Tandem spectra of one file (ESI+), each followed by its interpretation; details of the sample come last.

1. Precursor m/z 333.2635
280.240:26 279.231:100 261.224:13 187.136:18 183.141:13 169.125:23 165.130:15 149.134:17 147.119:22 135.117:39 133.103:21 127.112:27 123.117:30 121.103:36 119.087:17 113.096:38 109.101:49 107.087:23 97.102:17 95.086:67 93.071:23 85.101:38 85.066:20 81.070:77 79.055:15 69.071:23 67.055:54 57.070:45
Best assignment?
Likely formula C18H36O5 ([M+H]+, ion C18H37O5+). Confidence 0.96. Elutes at 4.5 min.
Ranked candidates for C18H36O5 [M+H]+: CCCCCC(O)C(O)CC(O)CCCCCCCCC(=O)O (in silico): 5% | 9,10,13-trihydroxystearic acid, CCCCCC(O)CCC(O)C(O)CCCCCCCC(=O)O: 4% | 9,12,13-trihydroxyoctadecanoic acid, CCCCCC(O)C(O)CCC(O)CCCCCCCC(=O)O (in silico): 3% | something else: 88%
Annotated peaks: 57.070: C4H9+ | 67.055: C5H7+ | 69.071: C5H9+ | 79.055: C6H7+ | 81.070: C6H9+ | 85.066: C5H9O+ | 85.101: C6H13+ | 93.071: C7H9+ | 95.086: C7H11+ | 97.102: C7H13+ | 107.087: C8H11+ | 109.101: C8H13+ | 113.096: C7H13O+ | 123.117: C9H15+ | 127.112: C8H15O+ | 135.117: C10H15+ (loss of C8H22O5) | 279.231: C18H31O2+ (loss of 3 H2O)

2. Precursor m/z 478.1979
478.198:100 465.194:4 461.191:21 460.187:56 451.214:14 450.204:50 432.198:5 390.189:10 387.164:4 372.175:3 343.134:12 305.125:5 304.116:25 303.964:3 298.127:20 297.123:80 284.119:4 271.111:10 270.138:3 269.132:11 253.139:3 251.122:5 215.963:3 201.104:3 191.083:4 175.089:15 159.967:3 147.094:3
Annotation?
Composition C26H28N3O6+; not identified further. Confidence 0.91. Elutes at 4.6 min.
Annotated peaks: 191.083: C10H11N2O2+ | 201.104: C12H13N2O+ | 269.132: C21H17+ | 271.111: C20H15O+ | 284.119: C19H14N3+ (loss of C7H14O6) | 297.123: C17H17N2O3+ (loss of C9H11NO3) | 304.116: C16H18NO5+ (loss of C10H10N2O) | 343.134: C23H19O3+ (loss of C3H9N3O3) | 450.204: C25H28N3O5+ (loss of CO) | 460.187: C26H26N3O5+ (loss of H2O) | 478.198: precursor

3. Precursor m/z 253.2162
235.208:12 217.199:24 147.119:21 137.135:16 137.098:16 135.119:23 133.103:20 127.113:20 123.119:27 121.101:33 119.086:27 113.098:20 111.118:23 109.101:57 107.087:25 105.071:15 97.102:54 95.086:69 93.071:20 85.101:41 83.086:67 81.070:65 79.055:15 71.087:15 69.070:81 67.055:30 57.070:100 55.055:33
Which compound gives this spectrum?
Level 3: related to FA 18:1, with -C2H6 (-30.0470 Da). So [M+H]+ of C16H28O2. The formula is firmer than the structure. Elutes at 4.6 min.
Annotated peaks: 55.055: C4H7+ (loss of C12H22O2) | 57.070: C4H9+ (loss of C12H20O2) | 67.055: C5H7+ (loss of C11H22O2) | 69.070: C5H9+ (loss of C11H20O2) | 71.087: C5H11+ (loss of C11H18O2) | 79.055: C6H7+ (loss of C10H22O2) | 81.070: C6H9+ (loss of C10H20O2) | 83.086: C6H11+ (loss of C10H18O2) | 85.101: C6H13+ (loss of C10H16O2) | 93.071: C7H9+ (loss of C9H20O2) | 95.086: C7H11+ (loss of C9H18O2) | 97.102: C7H13+ (loss of C9H16O2) | 105.071: C8H9+ (loss of C8H20O2) | 107.087: C8H11+ (loss of C8H18O2) | 109.101: C8H13+ (loss of C8H16O2) | 111.118: C8H15+ (loss of C8H14O2) | 119.086: C9H11+ (loss of C7H18O2) | 121.101: C9H13+ (loss of C7H16O2)

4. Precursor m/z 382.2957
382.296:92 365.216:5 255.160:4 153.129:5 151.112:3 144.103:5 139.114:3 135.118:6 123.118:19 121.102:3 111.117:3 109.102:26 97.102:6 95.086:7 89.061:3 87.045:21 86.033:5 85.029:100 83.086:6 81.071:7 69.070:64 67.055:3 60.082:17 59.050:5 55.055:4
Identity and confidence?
Composition C22H40NO4+; not identified further. Confidence 1.00. Elutes at 4.7 min.
Annotated peaks: 59.050: C3H7O+ | 60.082: C3H10N+ | 69.070: C5H9+ | 81.071: C6H9+ | 83.086: C6H11+ | 85.029: C4H5O2+ | 87.045: C4H7O2+ | 95.086: C7H11+ | 97.102: C7H13+ | 109.102: C8H13+ | 382.296: precursor

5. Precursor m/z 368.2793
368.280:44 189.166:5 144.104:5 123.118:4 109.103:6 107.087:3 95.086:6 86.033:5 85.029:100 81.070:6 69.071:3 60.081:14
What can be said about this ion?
[M+H]+ of CAR 14:2, C21H37NO4 (rule-based lipid annotation). Elutes at 4.7 min.
Annotated peaks: 60.081: C3H10N+ | 81.070: C6H9+ | 85.029: C4H5O2+ | 95.086: C7H11+ | 368.280: precursor

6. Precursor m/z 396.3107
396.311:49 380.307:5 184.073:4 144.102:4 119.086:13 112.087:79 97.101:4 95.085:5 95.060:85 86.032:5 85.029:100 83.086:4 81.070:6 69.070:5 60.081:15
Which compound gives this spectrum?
acylcarnitine; CAR 16:2; C23H41NO4; [M+H]+. Elutes at 5.0 min.
Annotated peaks: 60.081: C3H10N+ | 69.070: C5H9+ | 81.070: C6H9+ | 85.029: C4H5O2+ | 95.085: C7H11+ | 119.086: C9H11+ | 396.311: precursor

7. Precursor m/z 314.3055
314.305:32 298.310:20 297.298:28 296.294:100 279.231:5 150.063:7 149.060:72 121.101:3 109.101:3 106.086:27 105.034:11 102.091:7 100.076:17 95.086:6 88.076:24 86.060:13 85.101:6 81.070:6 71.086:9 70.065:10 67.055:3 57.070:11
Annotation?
Composition C19H40NO2+; not identified further. Confidence 0.97. Elutes at 5.1 min.
Annotated peaks: 57.070: C4H9+ | 70.065: C4H8N+ | 71.086: C5H11+ | 81.070: C6H9+ | 85.101: C6H13+ | 86.060: C4H8NO+ | 88.076: C4H10NO+ | 95.086: C7H11+ | 100.076: C5H10NO+ | 102.091: C5H12NO+ | 106.086: C4H12NO2+ | 296.294: C19H38NO+ (loss of H2O) | 314.305: precursor

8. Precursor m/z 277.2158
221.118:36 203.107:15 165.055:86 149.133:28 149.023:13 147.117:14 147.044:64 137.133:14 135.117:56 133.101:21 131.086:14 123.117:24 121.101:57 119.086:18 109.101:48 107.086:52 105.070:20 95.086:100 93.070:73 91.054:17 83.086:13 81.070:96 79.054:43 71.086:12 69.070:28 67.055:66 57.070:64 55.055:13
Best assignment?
Composition C18H29O2+; not identified further. Confidence 1.00. Elutes at 5.1 min.
Annotated peaks: 55.055: C4H7+ | 57.070: C4H9+ | 67.055: C5H7+ | 69.070: C5H9+ | 71.086: C5H11+ | 79.054: C6H7+ (loss of C12H22O2) | 81.070: C6H9+ (loss of C12H20O2) | 83.086: C6H11+ (loss of C12H18O2) | 91.054: C7H7+ (loss of C11H22O2) | 93.070: C7H9+ (loss of C11H20O2) | 95.086: C7H11+ (loss of C11H18O2) | 105.070: C8H9+ (loss of C10H20O2) | 107.086: C8H11+ (loss of C10H18O2) | 109.101: C8H13+ (loss of C10H16O2) | 119.086: C9H11+ (loss of C9H18O2) | 121.101: C9H13+ (loss of C9H16O2) | 123.117: C9H15+ (loss of C9H14O2) | 131.086: C10H11+ (loss of C8H18O2) | 133.101: C10H13+ (loss of C8H16O2) | 135.117: C10H15+ (loss of C8H14O2) | 137.133: C10H17+ (loss of C8H12O2) | 147.117: C11H15+ (loss of C7H14O2) | 149.133: C11H17+ (loss of C7H12O2)

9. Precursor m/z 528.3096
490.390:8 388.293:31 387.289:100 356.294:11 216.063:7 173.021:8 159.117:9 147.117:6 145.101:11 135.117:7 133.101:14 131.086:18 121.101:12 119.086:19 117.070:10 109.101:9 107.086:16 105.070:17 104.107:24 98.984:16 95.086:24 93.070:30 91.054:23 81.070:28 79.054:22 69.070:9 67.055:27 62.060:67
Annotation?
Composition C27H47NO7P+; not identified further. Confidence 1.00. Elutes at 5.1 min.
Annotated peaks: 62.060: C2H8NO+ | 67.055: C5H7+ | 69.070: C5H9+ | 79.054: C6H7+ | 81.070: C6H9+ | 91.054: C7H7+ | 93.070: C7H9+ | 95.086: C7H11+ | 98.984: H4O4P+ | 104.107: C5H14NO+ | 105.070: C8H9+ | 107.086: C8H11+ | 109.101: C8H13+ | 117.070: C9H9+ | 119.086: C9H11+ | 121.101: C9H13+ | 131.086: C10H11+ | 133.101: C10H13+ | 135.117: C10H15+ | 145.101: C11H13+ | 147.117: C11H15+ | 159.117: C12H15+ | 173.021: C3H10O6P+ | 216.063: C5H15NO6P+ | 356.294: C24H38NO+ (loss of C3H9O6P) | 387.289: C25H39O3+ (loss of C2H8NO4P)

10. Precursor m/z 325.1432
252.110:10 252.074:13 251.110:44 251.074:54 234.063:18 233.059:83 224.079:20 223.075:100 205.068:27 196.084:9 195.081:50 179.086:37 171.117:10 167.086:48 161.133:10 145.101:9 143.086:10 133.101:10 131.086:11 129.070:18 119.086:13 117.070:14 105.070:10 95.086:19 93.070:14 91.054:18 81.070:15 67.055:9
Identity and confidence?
Likely formula C20H20O4 ([M+H]+, ion C20H21O4+). Confidence 0.93. Elutes at 5.3 min.
Ranked candidates for C20H20O4 [M+H]+: diethyl (E)-2,3-diphenylbut-2-enedioate, CCOC(=O)C(=C(C(=O)OCC)c1ccccc1)c1ccccc1: 34% | something else: 66%
Annotated peaks: 67.055: C5H7+ | 81.070: C6H9+ | 91.054: C7H7+ | 93.070: C7H9+ | 95.086: C7H11+ | 105.070: C8H9+ | 117.070: C9H9+ | 119.086: C9H11+ | 129.070: C10H9+ (loss of C10H12O4) | 131.086: C10H11+ (loss of C10H10O4) | 133.101: C10H13+ (loss of C10H8O4) | 143.086: C11H11+ (loss of C9H10O4) | 145.101: C11H13+ (loss of C9H8O4) | 161.133: C12H17+ (loss of C8H4O4) | 167.086: C13H11+ (loss of C7H10O4) | 171.117: C13H15+ (loss of C7H6O4) | 179.086: C14H11+ (loss of C6H10O4) | 195.081: C14H11O+ (loss of C6H10O3) | 223.075: C15H11O2+ (loss of C5H10O2)

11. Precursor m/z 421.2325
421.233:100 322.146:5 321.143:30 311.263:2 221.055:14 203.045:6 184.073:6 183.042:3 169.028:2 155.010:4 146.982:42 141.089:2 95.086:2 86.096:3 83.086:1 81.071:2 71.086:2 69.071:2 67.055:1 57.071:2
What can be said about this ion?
Likely formula C18H39O7P ([M+Na]+, ion C18H39NaO7P+). Confidence 0.96. Elutes at 5.3 min.
Ranked candidates for C18H39O7P [M+Na]+: Tri(butoxyethyl)phosphate, CCCCOCCOP(=O)(OCCOCCCC)OCCOCCCC: 17% | something else: 83%
Annotated peaks: 57.071: C4H9+ | 69.071: C5H9+ | 71.086: C5H11+ | 81.071: C6H9+ | 141.089: C6H14NaO2+ | 146.982: C2H5NaO4P+ | 203.045: C6H13NaO4P+ | 221.055: C6H15NaO5P+ | 321.143: C12H27NaO6P+ (loss of C6H12O) | 421.233: precursor

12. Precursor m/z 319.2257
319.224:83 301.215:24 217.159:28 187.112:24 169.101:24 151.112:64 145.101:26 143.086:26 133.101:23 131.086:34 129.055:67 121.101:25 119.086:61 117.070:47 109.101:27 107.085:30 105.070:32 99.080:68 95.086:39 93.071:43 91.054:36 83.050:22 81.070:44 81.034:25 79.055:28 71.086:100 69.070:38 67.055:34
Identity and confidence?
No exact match. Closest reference: FA 20:4;O ([M+H-H2O]+ 303.2319), shifted by +15.9949 (+O). That gives C20H31O3+. The formula is firmer than the structure. Elutes at 5.4 min.
Annotated peaks: 67.055: C5H7+ | 69.070: C5H9+ | 71.086: C5H11+ | 79.055: C6H7+ | 81.070: C6H9+ | 83.050: C5H7O+ | 91.054: C7H7+ | 93.071: C7H9+ | 95.086: C7H11+ | 99.080: C6H11O+ | 105.070: C8H9+ | 107.085: C8H11+ | 109.101: C8H13+ | 117.070: C9H9+ | 119.086: C9H11+ | 121.101: C9H13+ (loss of C11H18O3) | 131.086: C10H11+ (loss of C10H20O3) | 133.101: C10H13+ (loss of C10H18O3) | 143.086: C11H11+ (loss of C9H20O3) | 145.101: C11H13+ (loss of C9H18O3) | 151.112: C10H15O+ (loss of C10H16O2) | 187.112: C13H15O+ (loss of C7H16O2) | 217.159: C15H21O+ (loss of C5H10O2) | 301.215: C20H29O2+ (loss of H2O) | 319.224: precursor

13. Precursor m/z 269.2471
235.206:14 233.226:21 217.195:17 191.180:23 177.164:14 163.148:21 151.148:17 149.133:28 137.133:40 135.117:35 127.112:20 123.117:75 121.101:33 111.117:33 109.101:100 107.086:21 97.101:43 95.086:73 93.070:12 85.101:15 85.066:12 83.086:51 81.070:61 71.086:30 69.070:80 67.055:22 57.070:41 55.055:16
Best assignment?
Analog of FA 18:1; mass difference -14.0157, -CH2. That gives C17H32O2 ([M+H]+). Suggests one CH2 fewer (demethylated form or lower homolog). The scaffold is a hypothesis. Elutes at 5.4 min.
Annotated peaks: 55.055: C4H7+ | 57.070: C4H9+ | 67.055: C5H7+ | 69.070: C5H9+ | 71.086: C5H11+ (loss of C12H22O2) | 81.070: C6H9+ (loss of C11H24O2) | 83.086: C6H11+ (loss of C11H22O2) | 85.066: C5H9O+ (loss of C12H24O) | 85.101: C6H13+ (loss of C11H20O2) | 93.070: C7H9+ (loss of C10H24O2) | 95.086: C7H11+ (loss of C10H22O2) | 97.101: C7H13+ (loss of C10H20O2) | 107.086: C8H11+ (loss of C9H22O2) | 109.101: C8H13+ (loss of C9H20O2) | 111.117: C8H15+ (loss of C9H18O2) | 121.101: C9H13+ (loss of C8H20O2) | 123.117: C9H15+ (loss of C8H18O2) | 127.112: C8H15O+ (loss of C9H18O) | 135.117: C10H15+ (loss of C7H18O2) | 137.133: C10H17+ (loss of C7H16O2) | 151.148: C11H19+ (loss of C6H14O2) | 191.180: C14H23+ (loss of C3H10O2) | 233.226: C17H29+ (loss of 2 H2O)

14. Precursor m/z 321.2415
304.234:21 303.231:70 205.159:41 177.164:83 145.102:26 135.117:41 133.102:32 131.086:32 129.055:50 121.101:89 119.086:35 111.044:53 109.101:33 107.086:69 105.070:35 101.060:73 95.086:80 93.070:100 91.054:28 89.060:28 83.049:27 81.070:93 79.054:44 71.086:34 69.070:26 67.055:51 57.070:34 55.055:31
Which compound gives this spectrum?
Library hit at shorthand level: FA 20:4;O | C20H32O3 | [M+H]+. The places of the oxygens and of any double bond are not determined. Elutes at 5.4 min.
Annotated peaks: 55.055: C4H7+ | 57.070: C4H9+ | 67.055: C5H7+ | 69.070: C5H9+ | 71.086: C5H11+ | 79.054: C6H7+ | 81.070: C6H9+ | 83.049: C5H7O+ | 91.054: C7H7+ | 93.070: C7H9+ | 95.086: C7H11+ | 101.060: C5H9O2+ | 105.070: C8H9+ | 107.086: C8H11+ | 109.101: C8H13+ | 111.044: C6H7O2+ | 119.086: C9H11+ | 121.101: C9H13+ | 129.055: C6H9O3+ (loss of C14H24) | 131.086: C10H11+ (loss of C10H22O3) | 133.102: C10H13+ (loss of C10H20O3) | 135.117: C10H15+ (loss of C10H18O3) | 145.102: C11H13+ (loss of C9H20O3) | 177.164: C13H21+ (loss of C7H12O3) | 205.159: C14H21O+ (loss of C6H12O2) | 303.231: C20H31O2+ (loss of H2O)

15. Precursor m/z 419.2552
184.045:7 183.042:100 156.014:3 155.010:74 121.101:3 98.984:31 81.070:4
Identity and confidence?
Composition C21H40O6P+; not identified further. Another ion of the same compound would help confirm this. Confidence 0.93. Elutes at 5.5 min.
Annotated peaks: 81.070: C6H9+ | 98.984: H4O4P+ | 155.010: C3H8O5P+ | 183.042: C5H12O5P+

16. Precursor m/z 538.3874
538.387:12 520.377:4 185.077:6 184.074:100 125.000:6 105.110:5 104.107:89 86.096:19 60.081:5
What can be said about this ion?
[M+H]+ of LPC 19:0, C27H56NO7P (rule-based lipid annotation). Elutes at 5.6 min.
Annotated peaks: 60.081: C3H10N+ | 86.096: C5H12N+ | 104.107: C5H14NO+ | 125.000: C2H6O4P+ | 184.074: C5H15NO4P+ | 520.377: C27H55NO6P+ (loss of H2O) | 538.387: precursor

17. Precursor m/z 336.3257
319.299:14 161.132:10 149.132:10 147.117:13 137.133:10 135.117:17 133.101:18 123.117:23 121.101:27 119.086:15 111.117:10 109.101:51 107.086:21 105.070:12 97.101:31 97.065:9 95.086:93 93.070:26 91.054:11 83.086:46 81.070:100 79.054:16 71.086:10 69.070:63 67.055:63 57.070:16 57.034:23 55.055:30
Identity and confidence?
Composition C22H42NO+; not identified further. Confidence 0.99. Elutes at 5.6 min.
Annotated peaks: 55.055: C4H7+ | 57.034: C3H5O+ | 57.070: C4H9+ | 67.055: C5H7+ | 69.070: C5H9+ | 71.086: C5H11+ | 79.054: C6H7+ | 81.070: C6H9+ | 83.086: C6H11+ | 91.054: C7H7+ | 93.070: C7H9+ | 95.086: C7H11+ | 97.065: C6H9O+ | 97.101: C7H13+ | 105.070: C8H9+ | 107.086: C8H11+ | 109.101: C8H13+ | 111.117: C8H15+ | 119.086: C9H11+ | 121.101: C9H13+ | 123.117: C9H15+ | 133.101: C10H13+ | 135.117: C10H15+ | 137.133: C10H17+ (loss of C12H25NO) | 147.117: C11H15+ (loss of C11H27NO) | 149.132: C11H17+ (loss of C11H25NO) | 161.132: C12H17+ (loss of C10H25NO) | 319.299: C22H39O+ (loss of NH3)

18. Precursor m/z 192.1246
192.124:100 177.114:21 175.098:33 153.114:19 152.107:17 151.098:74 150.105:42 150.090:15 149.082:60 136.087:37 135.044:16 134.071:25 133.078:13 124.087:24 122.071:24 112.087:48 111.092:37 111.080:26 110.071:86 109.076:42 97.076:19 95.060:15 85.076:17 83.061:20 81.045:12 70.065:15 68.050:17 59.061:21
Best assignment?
Composition C9H14N5+; not identified further. Confidence 0.96. Elutes at 5.8 min.
Annotated peaks: 59.061: C2H7N2+ (loss of C7H7N3) | 68.050: C4H6N+ (loss of C5H8N4) | 70.065: C4H8N+ (loss of C5H6N4) | 81.045: C4H5N2+ (loss of C5H9N3) | 83.061: C4H7N2+ (loss of C5H7N3) | 85.076: C4H9N2+ (loss of C5H5N3) | 95.060: C5H7N2+ (loss of C4H7N3) | 97.076: C5H9N2+ (loss of C4H5N3) | 109.076: C6H9N2+ (loss of C3H5N3) | 110.071: C5H8N3+ (loss of C4H6N2) | 111.092: C6H11N2+ (loss of C3H3N3) | 112.087: C5H10N3+ (loss of C4H4N2) | 122.071: C6H8N3+ (loss of C3H6N2) | 124.087: C6H10N3+ (loss of C3H4N2) | 134.071: C7H8N3+ (loss of C2H6N2) | 136.087: C7H10N3+ (loss of C2H4N2) | 149.082: C7H9N4+ (loss of C2H5N) | 151.098: C7H11N4+ (loss of C2H3N) | 153.114: C7H13N4+ (loss of C2HN) | 175.098: C9H11N4+ (loss of NH3) | 192.124: precursor

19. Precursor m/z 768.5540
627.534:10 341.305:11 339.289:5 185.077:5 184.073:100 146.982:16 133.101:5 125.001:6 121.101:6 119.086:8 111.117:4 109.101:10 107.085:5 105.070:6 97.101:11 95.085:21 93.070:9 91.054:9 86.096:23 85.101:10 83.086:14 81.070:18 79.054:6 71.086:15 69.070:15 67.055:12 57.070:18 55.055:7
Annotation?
Composition C43H79NO8P+; not identified further. Class: Glycerophospholipids. Confidence 0.98. Elutes at 6.0 min.
Annotated peaks: 55.055: C4H7+ | 57.070: C4H9+ | 67.055: C5H7+ | 69.070: C5H9+ | 71.086: C5H11+ | 79.054: C6H7+ | 81.070: C6H9+ | 83.086: C6H11+ | 85.101: C6H13+ | 86.096: C5H12N+ | 91.054: C7H7+ | 93.070: C7H9+ | 95.085: C7H11+ | 97.101: C7H13+ | 105.070: C8H9+ | 107.085: C8H11+ | 109.101: C8H13+ | 119.086: C9H11+ | 121.101: C9H13+ | 133.101: C10H13+ | 184.073: C5H15NO4P+ | 339.289: C21H39O3+ | 341.305: C21H41O3+ | 627.534: C41H71O4+ (loss of C2H8NO4P)

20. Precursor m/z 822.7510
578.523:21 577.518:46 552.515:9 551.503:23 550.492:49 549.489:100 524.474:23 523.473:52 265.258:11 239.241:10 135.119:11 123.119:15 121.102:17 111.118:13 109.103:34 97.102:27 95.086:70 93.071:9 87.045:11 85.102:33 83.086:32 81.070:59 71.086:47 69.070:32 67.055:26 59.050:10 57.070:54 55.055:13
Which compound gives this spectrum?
triacylglycerol; TG 48:1; C51H96O6; [M+NH4]+. Elutes at 6.6 min.
Annotated peaks: 55.055: C4H7+ | 57.070: C4H9+ | 59.050: C3H7O+ | 67.055: C5H7+ | 69.070: C5H9+ | 71.086: C5H11+ | 81.070: C6H9+ | 83.086: C6H11+ | 85.102: C6H13+ | 87.045: C4H7O2+ | 93.071: C7H9+ | 95.086: C7H11+ | 97.102: C7H13+ | 109.103: C8H13+ | 111.118: C8H15+ | 121.102: C9H13+ | 523.473: C33H63O4+ | 549.489: C35H65O4+ | 551.503: C35H67O4+ | 577.518: C37H69O4+

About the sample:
Organism: Mus musculus
MS platform: Q-Exactive
Preparation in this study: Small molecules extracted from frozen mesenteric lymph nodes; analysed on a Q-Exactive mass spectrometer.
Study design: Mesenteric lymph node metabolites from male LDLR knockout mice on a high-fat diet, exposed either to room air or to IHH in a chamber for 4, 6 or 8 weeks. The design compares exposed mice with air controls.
Time: 4 weeks
Medium: high-fat diet
Latitude and longitude as deposited: 32.84 N, 117.26 W
Genotype: LDLR knockout
Treatment: IHH exposure in chamber
Material: mesenteric lymph node
Title: Mouse Mesenteric Lymph Node Metabolites
Tags: Mouse, Lymph Node
Repository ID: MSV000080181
